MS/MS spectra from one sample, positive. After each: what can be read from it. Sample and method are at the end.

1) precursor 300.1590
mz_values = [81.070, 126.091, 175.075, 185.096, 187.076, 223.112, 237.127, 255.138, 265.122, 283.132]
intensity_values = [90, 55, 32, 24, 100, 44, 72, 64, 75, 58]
ion = ["C6H9+", "C7H12NO+ (loss of C11H10O2)", "C11H11O2+ (loss of C7H11NO)", "C13H13O+ (loss of C5H9NO2)", "C12H11O2+ (loss of C6H11NO)", "C16H15O+ (loss of C2H7NO2)", "C17H17O+ (loss of CH5NO2)", "C17H19O2+ (loss of CH3NO)", "C18H17O2+ (loss of H2O + NH3)", "C18H19O3+ (loss of NH3)"]
Annotation: Tentative composition C18H22NO3+. Confidence 0.88. Retention 3.8 min.

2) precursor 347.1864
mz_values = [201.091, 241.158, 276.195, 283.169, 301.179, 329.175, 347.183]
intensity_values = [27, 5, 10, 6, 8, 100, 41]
ion = ["C13H13O2+ (loss of C7H14O3)", "C17H21O+ (loss of C3H6O4)", "", "C19H23O2+ (loss of CH2O2 + H2O)", "C19H25O3+ (loss of CH2O2)", "C20H25O4+ (loss of H2O)", "C20H27O5+ (precursor)"]
Annotation: Ion C20H27O5+, likely [M+H]+ of C20H26O5; structure open. Likely class: Prenol lipids. Confidence 0.96. Retention 4.0 min.

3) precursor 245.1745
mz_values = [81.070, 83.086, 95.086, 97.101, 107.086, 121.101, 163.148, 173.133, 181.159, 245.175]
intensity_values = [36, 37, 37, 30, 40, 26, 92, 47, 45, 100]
ion = ["C6H9+ (loss of C7H16O4)", "C6H11+ (loss of C7H14O4)", "C7H11+ (loss of C6H14O4)", "C7H13+ (loss of C6H12O4)", "C8H11+ (loss of C5H14O4)", "C9H13+ (loss of C4H12O4)", "C12H19+ (loss of CH6O4)", "C13H17+ (loss of H8O4)", "C12H21O+ (loss of CH2O2 + H2O)", "C13H25O4+ (precursor)"]
Annotation: [M+H]+ of C13H24O4. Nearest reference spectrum Brassylic acid, O=C(O)CCCCCCCCCCCC(=O)O; the fit is partial, so an isomer is as likely. In shorthand, FA 13:1;O2. Branching and double-bond position are not determined by this spectrum. Belongs to Lipids and lipid-like molecules / Fatty Acyls. Retention 4.3 min.

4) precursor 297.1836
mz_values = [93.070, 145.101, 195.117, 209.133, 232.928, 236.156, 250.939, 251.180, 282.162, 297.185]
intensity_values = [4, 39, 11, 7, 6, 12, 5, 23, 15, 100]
ion = ["C7H9+", "C11H13+ (loss of C9H12O2)", "C15H15+ (loss of C5H10O2)", "C16H17+ (loss of C4H8O2)", "", "C18H20+•", "", "C19H23+ (loss of CH2O2)", "C19H22O2+•", "C20H25O2+ (precursor)"]
Annotation: Composition C20H25O2+; not identified further. Likely class: Prenol lipids. Confidence 1.00. Retention 4.0 min.

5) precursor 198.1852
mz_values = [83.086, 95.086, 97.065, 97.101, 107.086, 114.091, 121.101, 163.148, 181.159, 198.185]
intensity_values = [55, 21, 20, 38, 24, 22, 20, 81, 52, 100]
ion = ["C6H11+ (loss of C6H13NO)", "C7H11+ (loss of C5H13NO)", "C6H9O+ (loss of C6H15N)", "C7H13+ (loss of C5H11NO)", "C8H11+ (loss of C4H13NO)", "C6H12NO+ (loss of C6H12)", "C9H13+ (loss of C3H11NO)", "C12H19+ (loss of H2O + NH3)", "C12H21O+ (loss of NH3)", "C12H24NO+ (precursor)"]
Annotation: Composition C12H24NO+; not identified further. Confidence 1.00. Retention 3.7 min.

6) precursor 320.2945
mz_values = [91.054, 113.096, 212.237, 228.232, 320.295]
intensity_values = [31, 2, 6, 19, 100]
ion = ["C7H7+", "C7H13O+", "C14H30N+ (loss of C7H8O)", "C14H30NO+ (loss of C7H8)", "C21H38NO+ (precursor)"]
Annotation: Ion C21H38NO+, likely [M]+ of C21H38NO; structure open. Likely class: Benzene and substituted derivatives. Confidence 0.91. Retention 4.1 min.
Structure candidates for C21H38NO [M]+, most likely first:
- benzyl-(12-hydroxydodecyl)-dimethylazanium, C[N+](C)(CCCCCCCCCCCCO)Cc1ccccc1 (0.48)
- benzyl-(2-hydroxydodecyl)-dimethylazanium, CCCCCCCCCCC(O)C[N+](C)(C)Cc1ccccc1 (0.12)
- benzyl-(11-hydroxydodecyl)-dimethylazanium, CC(O)CCCCCCCCCC[N+](C)(C)Cc1ccccc1 (0.10)
- none of these (0.30)

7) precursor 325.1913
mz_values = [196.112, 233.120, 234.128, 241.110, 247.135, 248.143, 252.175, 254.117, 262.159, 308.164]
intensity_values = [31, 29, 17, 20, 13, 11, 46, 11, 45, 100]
ion = ["C14H14N+ (loss of C6H11NO2)", "C17H15N+•", "C17H16N+ (loss of C3H9NO2)", "C15H15NO2+•", "C18H17N+•", "C18H18N+ (loss of C2H7NO2)", "C18H22N+ (loss of C2H3NO2)", "C16H16NO2+ (loss of C4H9N)", "C19H20N+ (loss of CH5NO2)", "C20H22NO2+ (loss of NH3)"]
Annotation: Composition C20H25N2O2+; not identified further. Confidence 1.00. Retention 3.8 min.

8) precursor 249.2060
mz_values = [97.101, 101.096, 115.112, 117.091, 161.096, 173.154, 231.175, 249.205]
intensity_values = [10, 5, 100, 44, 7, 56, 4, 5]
ion = ["C7H13+ (loss of C6H16O4)", "C6H13O+ (loss of C7H16O3)", "C7H15O+ (loss of C6H14O3)", "C6H13O2+ (loss of C7H16O2)", "", "C10H21O2+ (loss of C3H8O2)", "", "C13H29O4+ (precursor)"]
Annotation: Composition C13H29O4+; not identified further. Likely class: Organooxygen compounds. Confidence 1.00. Retention 4.0 min.

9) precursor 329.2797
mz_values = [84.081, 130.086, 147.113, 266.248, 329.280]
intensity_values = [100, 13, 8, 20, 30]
ion = ["C5H10N+", "C6H12NO2+ (loss of C12H25NO)", "C6H15N2O2+ (loss of C12H22O)", "C17H32NO+ (loss of CH5NO2)", "C18H37N2O3+ (precursor)"]
Annotation: Lauroyl Lysine, C18H36N2O3, [M+H]+, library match (level 2). SMILES CCCCCCCCCCCC(=O)NCCCCC(N)C(=O)O Branching and double-bond position are not determined by this spectrum. Belongs to Organic acids and derivatives / Carboxylic acids and derivatives. Retention 4.3 min.

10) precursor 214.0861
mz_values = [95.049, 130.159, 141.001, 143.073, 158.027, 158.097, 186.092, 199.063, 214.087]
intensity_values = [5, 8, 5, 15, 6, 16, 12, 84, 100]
ion = ["C6H7O+ (loss of C7H5NO)", "", "", "C10H9N+•", "", "C11H12N+ (loss of C2O2)", "C12H12NO+ (loss of CO)", "C12H9NO2+•", "C13H12NO2+ (precursor)"]
Annotation: Composition C13H12NO2+; not identified further. Confidence 1.00. Retention 4.3 min.

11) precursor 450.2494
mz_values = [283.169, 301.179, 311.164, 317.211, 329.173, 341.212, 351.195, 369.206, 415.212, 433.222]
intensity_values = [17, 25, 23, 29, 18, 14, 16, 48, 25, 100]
ion = ["C19H23O2+ (loss of C5H13NO5)", "C19H25O3+ (loss of C5H11NO4)", "", "C20H29O3+ (loss of C4H7NO4)", "C20H25O4+ (loss of C4H11NO3)", "C22H29O3+ (loss of C2H7NO4)", "C23H27O3+ (loss of CH9NO4)", "C23H29O4+ (loss of CH7NO3)", "C24H31O6+ (loss of H2O + NH3)", "C24H33O7+ (loss of NH3)"]
Annotation: Ion C24H36NO7+, likely [M+NH4]+ of C24H32O7; structure open. Confidence 0.99. Retention 3.9 min.

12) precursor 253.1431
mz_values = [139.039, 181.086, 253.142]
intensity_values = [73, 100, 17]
ion = ["C7H7O3+ (loss of C7H14O)", "C10H13O3+ (loss of C4H8O)", "C14H21O4+ (precursor)"]
Annotation: Tentative composition C14H21O4+. Confidence 0.90. Retention 4.0 min.

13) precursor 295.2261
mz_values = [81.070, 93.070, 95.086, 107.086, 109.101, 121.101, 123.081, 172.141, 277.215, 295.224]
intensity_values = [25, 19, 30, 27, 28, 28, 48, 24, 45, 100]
ion = ["C6H9+", "C7H9+", "C7H11+", "C8H11+ (loss of C10H20O3)", "C8H13+ (loss of C10H18O3)", "C9H13+ (loss of C9H18O3)", "C8H11O+ (loss of C10H20O2)", "", "C18H29O2+ (loss of H2O)", "C18H31O3+ (precursor)"]
Annotation: Ion C18H31O3+, likely [M+H]+ of C18H30O3; structure open. Confidence 0.86. Retention 4.3 min.

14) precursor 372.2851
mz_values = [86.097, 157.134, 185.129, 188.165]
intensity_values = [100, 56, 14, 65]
ion = ["C5H12N+", "C8H17N2O+", "C9H17N2O2+ (loss of C10H21NO2)", "C10H22NO2+ (loss of C9H16N2O2)"]
Annotation: Ion C19H38N3O4+, likely [M+H]+ of C19H37N3O4; structure open. Likely class: Polypeptides. Confidence 0.99. Retention 3.7 min.

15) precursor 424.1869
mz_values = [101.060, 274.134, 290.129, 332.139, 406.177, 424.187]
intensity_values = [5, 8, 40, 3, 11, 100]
ion = ["C5H9O2+", "C18H16N3+ (loss of C5H10O5)", "C18H16N3O+ (loss of C5H10O4)", "C20H18N3O2+ (loss of C3H8O3)", "C23H24N3O4+ (loss of H2O)", "C23H26N3O5+ (precursor)"]
Annotation: Tentative composition C23H26N3O5+. Confidence 0.66. Retention 4.2 min.

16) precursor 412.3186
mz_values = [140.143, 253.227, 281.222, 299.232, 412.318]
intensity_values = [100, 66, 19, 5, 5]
ion = ["C9H18N+", "C15H29N2O+ (loss of C7H13NO3)", "C16H29N2O2+ (loss of C6H13NO2)", "C16H31N2O3+ (loss of C6H11NO)", "C22H42N3O4+ (precursor)"]
Annotation: Composition C22H42N3O4+; not identified further. Likely class: Carboxylic acids and derivatives. Confidence 0.97. Retention 4.1 min.

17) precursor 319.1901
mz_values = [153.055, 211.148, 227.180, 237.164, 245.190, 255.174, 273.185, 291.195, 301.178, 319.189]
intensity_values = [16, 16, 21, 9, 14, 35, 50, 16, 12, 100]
ion = ["C8H9O3+ (loss of C11H18O)", "C16H19+ (loss of C3H8O4)", "C17H23+ (loss of C2H4O4)", "C18H21+ (loss of CH6O4)", "C17H25O+ (loss of C2H2O3)", "C18H23O+ (loss of CH2O2 + H2O)", "C18H25O2+ (loss of CH2O2)", "C18H27O3+ (loss of CO)", "", "C19H27O4+ (precursor)"]
Annotation: Composition C19H27O4+; not identified further. Confidence 1.00. Retention 4.2 min.

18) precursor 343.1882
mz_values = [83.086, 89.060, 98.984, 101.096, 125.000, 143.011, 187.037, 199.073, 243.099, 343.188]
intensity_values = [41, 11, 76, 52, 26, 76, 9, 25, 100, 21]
ion = ["C6H11+", "C4H9O2+", "H4O4P+", "C6H13O+", "C2H6O4P+", "C2H8O5P+", "C4H12O6P+ (loss of C10H20O)", "C6H16O5P+ (loss of C8H16O2)", "C8H20O6P+ (loss of C6H12O)", "C14H32O7P+ (precursor)"]
Annotation: Ion C14H32O7P+, likely [M+H]+ of C14H31O7P; structure open. Likely class: Organic phosphoric acids and derivatives. Confidence 0.99. Retention 4.1 min.
Structure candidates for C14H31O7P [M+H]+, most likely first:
- bis(2-butoxyethyl) 2-hydroxyethyl phosphate, CCCCOCCOP(=O)(OCCO)OCCOCCCC (0.59)
- CCCCOCCOCCOP(=O)(O)OCCOCCCC (in silico) (0.05)
- none of these (0.36)

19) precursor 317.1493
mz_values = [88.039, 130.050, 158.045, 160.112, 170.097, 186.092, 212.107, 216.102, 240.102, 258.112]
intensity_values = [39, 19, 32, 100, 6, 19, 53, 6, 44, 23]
ion = ["C3H6NO2+", "C5H8NO3+ (loss of C12H13NO)", "C6H8NO4+ (loss of C11H13N)", "C11H14N+ (loss of C6H7NO4)", "C12H12N+ (loss of C5H9NO4)", "C12H12NO+ (loss of C5H9NO3)", "C14H14NO+ (loss of C3H7NO3)", "C13H14NO2+ (loss of C4H7NO2)", "C15H14NO2+ (loss of C2H7NO2)", "C15H16NO3+ (loss of C2H5NO)"]
Annotation: Tentative composition C17H21N2O4+. Confidence 0.51. Retention 3.9 min.

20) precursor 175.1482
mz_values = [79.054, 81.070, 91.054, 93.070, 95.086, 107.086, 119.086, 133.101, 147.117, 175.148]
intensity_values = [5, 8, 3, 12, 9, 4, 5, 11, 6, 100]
ion = ["C6H7+ (loss of C7H12)", "C6H9+ (loss of C7H10)", "C7H7+ (loss of C6H12)", "C7H9+ (loss of C6H10)", "C7H11+ (loss of C6H8)", "C8H11+ (loss of C5H8)", "C9H11+ (loss of C4H8)", "C10H13+ (loss of C3H6)", "C11H15+ (loss of C2H4)", "C13H19+ (precursor)"]
Annotation: Composition C13H19+; not identified further. Confidence 1.00. Retention 4.3 min.

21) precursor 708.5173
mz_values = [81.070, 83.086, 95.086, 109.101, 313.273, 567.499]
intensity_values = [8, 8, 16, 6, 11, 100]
ion = ["C6H9+", "C6H11+", "C7H11+", "C8H13+", "C19H37O3+", "C35H67O5+ (loss of C2H8NO4P)"]
Annotation: Composition C37H75NO9P+; not identified further. Likely class: Glycerophospholipids. Confidence 0.96. Retention 3.7 min.

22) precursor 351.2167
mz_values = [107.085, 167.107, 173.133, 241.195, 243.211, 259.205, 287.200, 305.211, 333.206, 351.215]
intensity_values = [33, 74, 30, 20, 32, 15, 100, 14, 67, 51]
ion = ["C8H11+", "C10H15O2+ (loss of C10H16O3)", "C13H17+ (loss of C7H14O5)", "C18H25+ (loss of C2H6O5)", "C18H27+ (loss of C2H4O5)", "C18H27O+ (loss of C2H4O4)", "C19H27O2+ (loss of CH2O2 + H2O)", "C19H29O3+ (loss of CH2O2)", "C20H29O4+ (loss of H2O)", "C20H31O5+ (precursor)"]
Annotation: Composition C20H31O5+; not identified further. Confidence 1.00. Retention 4.3 min.

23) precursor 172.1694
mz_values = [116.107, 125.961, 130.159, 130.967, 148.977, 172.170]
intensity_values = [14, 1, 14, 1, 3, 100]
ion = ["C6H14NO+ (loss of C4H8)", "", "C8H20N+ (loss of C2H2O)", "", "", "C10H22NO+ (precursor)"]
Annotation: Ion C10H22NO+, likely [M+H]+ of C10H21NO; structure open. Likely class: Carboxylic acids and derivatives. Confidence 0.97. Retention 4.1 min.
Structure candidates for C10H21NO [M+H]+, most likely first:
- N,N-Dibutylacetamide, CCCCN(CCCC)C(C)=O (0.17)
- none of these (0.83)

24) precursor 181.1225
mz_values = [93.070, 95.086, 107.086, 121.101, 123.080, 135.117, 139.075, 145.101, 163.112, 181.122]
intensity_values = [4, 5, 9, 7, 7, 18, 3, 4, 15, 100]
ion = ["C7H9+ (loss of C4H8O2)", "C7H11+ (loss of C4H6O2)", "C8H11+ (loss of C3H6O2)", "C9H13+ (loss of C2H4O2)", "C8H11O+ (loss of C3H6O)", "C10H15+ (loss of CH2O2)", "C8H11O2+ (loss of C3H6)", "C11H13+ (loss of 2 H2O)", "C11H15O+ (loss of H2O)", "C11H17O2+ (precursor)"]
Annotation: C11H16O2, seen as [M+H]+. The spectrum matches Dihydroactinidiolide, CC1(C)CCCC2(C)OC(=O)C=C12 (MSI level 2). (Benzofurans). Retention 3.9 min.

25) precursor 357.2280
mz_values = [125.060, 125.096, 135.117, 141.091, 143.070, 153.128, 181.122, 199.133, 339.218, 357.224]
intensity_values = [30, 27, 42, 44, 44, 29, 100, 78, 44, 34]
ion = ["C7H9O2+", "C8H13O+", "C10H15+", "C8H13O2+", "C7H11O3+", "C10H17O+", "C11H17O2+ (loss of C8H16O4)", "C11H19O3+ (loss of C8H14O3)", "C19H31O5+ (loss of H2O)", "C19H33O6+ (precursor)"]
Annotation: Ion C19H33O6+, likely [M+H]+ of C19H32O6; structure open. Confidence 0.94. Retention 4.1 min.

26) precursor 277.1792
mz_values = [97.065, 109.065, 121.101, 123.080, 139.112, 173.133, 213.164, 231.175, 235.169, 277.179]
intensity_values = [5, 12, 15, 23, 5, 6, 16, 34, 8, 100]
ion = ["C6H9O+ (loss of C11H16O2)", "C7H9O+ (loss of C10H16O2)", "C9H13+ (loss of C8H12O3)", "C8H11O+ (loss of C9H14O2)", "C9H15O+ (loss of C8H10O2)", "C13H17+ (loss of C4H8O3)", "C16H21+ (loss of CH2O2 + H2O)", "C16H23O+ (loss of CH2O2)", "C15H23O2+ (loss of C2H2O)", "C17H25O3+ (precursor)"]
Annotation: Ion C17H25O3+, likely [M+H]+ of C17H24O3; structure open. Confidence 0.96. Retention 4.0 min.
Structure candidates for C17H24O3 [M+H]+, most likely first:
- 13-Keto-8(14)-Podocarpen-18-oic acid, CC1(C(=O)O)CCCC2(C)C3CCC(=O)C=C3CCC12 (0.57)
- CC1(C(=O)O)CCC2C(CCC3=CC(=O)CCC32C)C1 (0.04)
- CC(C)=C1CC(C)(C(=O)O)C23CCCC12CC(=O)CC3 (0.03)
- none of these (0.36)

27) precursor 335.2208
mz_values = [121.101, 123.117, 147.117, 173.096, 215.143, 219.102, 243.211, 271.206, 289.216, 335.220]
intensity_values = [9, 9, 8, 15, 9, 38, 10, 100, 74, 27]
ion = ["C9H13+", "C9H15+", "C11H15+ (loss of C9H16O4)", "C12H13O+ (loss of C8H18O3)", "C15H19O+ (loss of C5H12O3)", "C13H15O3+ (loss of C7H16O)", "C18H27+ (loss of C2H4O4)", "C19H27O+ (loss of CH2O2 + H2O)", "C19H29O2+ (loss of CH2O2)", "C20H31O4+ (precursor)"]
Annotation: Ion C20H31O4+, likely [M+H]+ of C20H30O4; structure open. Confidence 0.87. Retention 4.4 min.

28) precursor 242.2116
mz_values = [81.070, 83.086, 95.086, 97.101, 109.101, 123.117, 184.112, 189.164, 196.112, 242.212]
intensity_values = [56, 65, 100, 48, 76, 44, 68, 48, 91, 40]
ion = ["C6H9+ (loss of C8H19NO2)", "C6H11+ (loss of C8H17NO2)", "C7H11+ (loss of C7H17NO2)", "C7H13+ (loss of C7H15NO2)", "C8H13+ (loss of C6H15NO2)", "C9H15+ (loss of C5H13NO2)", "", "C14H21+ (loss of 2 H2O + NH3)", "", "C14H28NO2+ (precursor)"]
Annotation: Composition C14H28NO2+; not identified further. Confidence 1.00. Retention 4.2 min.

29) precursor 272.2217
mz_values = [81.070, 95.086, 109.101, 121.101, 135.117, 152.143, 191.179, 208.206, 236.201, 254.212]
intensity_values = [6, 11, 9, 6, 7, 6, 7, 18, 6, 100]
ion = ["C6H9+ (loss of C9H21NO3)", "C7H11+ (loss of C8H19NO3)", "C8H13+ (loss of C7H17NO3)", "C9H13+ (loss of C6H17NO3)", "C10H15+ (loss of C5H15NO3)", "C10H18N+ (loss of C5H12O3)", "C14H23+ (loss of CH7NO3)", "C14H26N+ (loss of CH2O2 + H2O)", "C15H26NO+ (loss of 2 H2O)", "C15H28NO2+ (loss of H2O)"]
Annotation: Ion C15H30NO3+, likely [M+H]+ of C15H29NO3; structure open. Confidence 0.98. Retention 4.4 min.
Structure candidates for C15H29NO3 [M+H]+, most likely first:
- 15-amino-15-oxopentadecanoic acid, NC(=O)CCCCCCCCCCCCCC(=O)O (in silico) (0.16)
- none of these (0.84)

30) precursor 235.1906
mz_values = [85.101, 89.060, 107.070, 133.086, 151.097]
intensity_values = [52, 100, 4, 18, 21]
ion = ["C6H13+ (loss of C6H14O4)", "C4H9O2+ (loss of C8H18O2)", "C4H11O3+ (loss of C8H16O)", "C6H13O3+ (loss of C6H14O)", "C6H15O4+ (loss of C6H12)"]
Annotation: Composition C12H27O4+; not identified further. Likely class: Organooxygen compounds. Confidence 1.00. Retention 3.8 min.

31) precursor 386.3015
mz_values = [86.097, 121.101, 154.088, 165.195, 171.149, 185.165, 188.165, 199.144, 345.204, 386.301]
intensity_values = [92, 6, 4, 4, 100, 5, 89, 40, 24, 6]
ion = ["C5H12N+", "C9H13+", "", "", "C9H19N2O+", "C10H21N2O+", "C10H22NO2+ (loss of C10H18N2O2)", "C10H19N2O2+ (loss of C10H21NO2)", "", "C20H40N3O4+ (precursor)"]
Annotation: Ion C20H40N3O4+, likely [M+H]+ of C20H39N3O4; structure open. Likely class: Polypeptides. Confidence 0.98. Retention 3.8 min.

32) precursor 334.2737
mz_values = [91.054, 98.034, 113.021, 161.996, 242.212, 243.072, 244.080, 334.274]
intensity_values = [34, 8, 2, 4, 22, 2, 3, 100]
ion = ["C7H7+", "", "", "", "C14H28NO2+ (loss of C7H8)", "", "", "C21H36NO2+ (precursor)"]
Annotation: Composition C21H36NO2+; not identified further. Confidence 0.94. Retention 3.9 min.
Structure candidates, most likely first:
- benzyl-(2-decoxy-2-oxoethyl)-dimethylazanium, CCCCCCCCCCOC(=O)C[N+](C)(C)Cc1ccccc1 as [M]+ (0.35)
- benzyl N-tridecylcarbamate, CCCCCCCCCCCCCNC(=O)OCc1ccccc1 as [M+H]+ (0.16)
- benzyl-dimethyl-(3-nonoxy-3-oxopropyl)azanium, CCCCCCCCCOC(=O)CC[N+](C)(C)Cc1ccccc1 as [M]+ (0.05)
- none of these (0.44)

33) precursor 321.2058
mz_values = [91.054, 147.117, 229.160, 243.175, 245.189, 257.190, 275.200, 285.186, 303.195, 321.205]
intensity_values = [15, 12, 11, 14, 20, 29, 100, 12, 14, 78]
ion = ["C7H7+", "C11H15+ (loss of C8H14O4)", "C16H21O+ (loss of C3H8O3)", "C17H23O+ (loss of C2H6O3)", "C17H25O+ (loss of C2H4O3)", "C18H25O+ (loss of CH2O2 + H2O)", "C18H27O2+ (loss of CH2O2)", "C19H25O2+ (loss of 2 H2O)", "C19H27O3+ (loss of H2O)", "C19H29O4+ (precursor)"]
Annotation: Ion C19H29O4+, likely [M+H]+ of C19H28O4; structure open. Confidence 0.90. Retention 3.9 min.

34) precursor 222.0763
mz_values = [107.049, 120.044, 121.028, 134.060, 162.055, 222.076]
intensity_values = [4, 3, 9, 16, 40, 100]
ion = ["C7H7O+ (loss of C4H5NO3)", "C7H6NO+ (loss of C4H6O3)", "C7H5O2+ (loss of C4H7NO2)", "C8H8NO+ (loss of C3H4O3)", "C9H8NO2+ (loss of C2H4O2)", "C11H12NO4+ (precursor)"]
Annotation: Ion C11H12NO4+, likely [M+H]+ of C11H11NO4; structure open. Confidence 0.97. Retention 4.1 min.
Structure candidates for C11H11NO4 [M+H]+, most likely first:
- methyl-2-(2'-hydroxyphenyl)-2-oxazoline-, COC(=O)C1COC(c2ccccc2O)=N1 (0.21)
- COC(=O)C1COC(c2ccc(O)cc2)=N1 (0.11)
- none of these (0.68)

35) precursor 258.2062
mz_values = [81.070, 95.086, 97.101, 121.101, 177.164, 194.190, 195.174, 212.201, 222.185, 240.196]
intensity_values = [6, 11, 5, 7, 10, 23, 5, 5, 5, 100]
ion = ["C6H9+ (loss of C8H19NO3)", "C7H11+ (loss of C7H17NO3)", "C7H13+ (loss of C7H15NO3)", "C9H13+ (loss of C5H15NO3)", "C13H21+ (loss of CH7NO3)", "C13H24N+ (loss of CH2O2 + H2O)", "C13H23O+ (loss of CH5NO2)", "C13H26NO+ (loss of CH2O2)", "C14H24NO+ (loss of 2 H2O)", "C14H26NO2+ (loss of H2O)"]
Annotation: Ion C14H28NO3+, likely [M+H]+ of C14H27NO3; structure open. Likely class: Fatty Acyls. Confidence 1.00. Retention 4.1 min.
Structure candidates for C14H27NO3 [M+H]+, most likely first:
- 14-amino-14-oxotetradecanoic acid, NC(=O)CCCCCCCCCCCCC(=O)O (in silico) (0.12)
- 14-amino-7-oxotetradecanoic acid, NCCCCCCCC(=O)CCCCCC(=O)O (0.06)
- none of these (0.82)

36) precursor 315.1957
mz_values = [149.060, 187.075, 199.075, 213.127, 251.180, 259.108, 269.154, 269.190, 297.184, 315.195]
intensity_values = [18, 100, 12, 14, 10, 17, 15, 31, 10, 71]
ion = ["C9H9O2+ (loss of C11H18O)", "C12H11O2+ (loss of C8H16O)", "C13H11O2+ (loss of C7H16O)", "C15H17O+ (loss of C5H10O2)", "C19H23+ (loss of CH2O2 + H2O)", "", "C18H21O2+ (loss of C2H6O)", "C19H25O+ (loss of CH2O2)", "C20H25O2+ (loss of H2O)", "C20H27O3+ (precursor)"]
Annotation: Composition C20H27O3+; not identified further. Confidence 0.99. Retention 4.1 min.

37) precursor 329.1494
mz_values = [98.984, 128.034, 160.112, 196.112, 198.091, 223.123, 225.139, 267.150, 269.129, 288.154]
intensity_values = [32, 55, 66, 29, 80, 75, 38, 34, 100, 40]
ion = ["", "C5H6NO3+", "C11H14N+ (loss of C7H7NO4)", "C14H14N+ (loss of C4H7NO4)", "C13H12NO+ (loss of C5H9NO3)", "C15H15N2+ (loss of C3H6O4)", "C15H17N2+ (loss of C3H4O4)", "C17H19N2O+ (loss of CH2O3)", "C16H17N2O2+ (loss of C2H4O2)", ""]
Annotation: Ion C18H21N2O4+, likely [M+H]+ of C18H20N2O4; structure open. Confidence 0.82. Retention 3.7 min.

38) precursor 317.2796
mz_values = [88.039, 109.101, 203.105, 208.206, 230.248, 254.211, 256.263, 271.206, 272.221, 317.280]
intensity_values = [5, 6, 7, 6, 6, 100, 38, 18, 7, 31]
ion = ["C3H6NO2+", "C8H13+", "", "C14H26N+ (loss of C3H11NO3)", "C14H32NO+ (loss of C3H5NO2)", "C15H28NO2+ (loss of C2H9NO)", "C16H34NO+ (loss of CH3NO2)", "", "C15H30NO3+ (loss of C2H7N)", "C17H37N2O3+ (precursor)"]
Annotation: Composition C17H37N2O3+; not identified further. Confidence 0.94. Retention 4.4 min.

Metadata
Species: Amycolatopsis
Acquired on: Q-Exactive
Preparation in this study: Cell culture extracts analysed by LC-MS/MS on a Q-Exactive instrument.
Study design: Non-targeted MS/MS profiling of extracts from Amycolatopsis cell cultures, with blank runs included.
Method: Q-Exactive LC-MS/MS
Material: cell culture extract
Project: Amycolatopsis Extracts
Keywords: Amycolatopsis, LC-MS/MS, extracts
MassIVE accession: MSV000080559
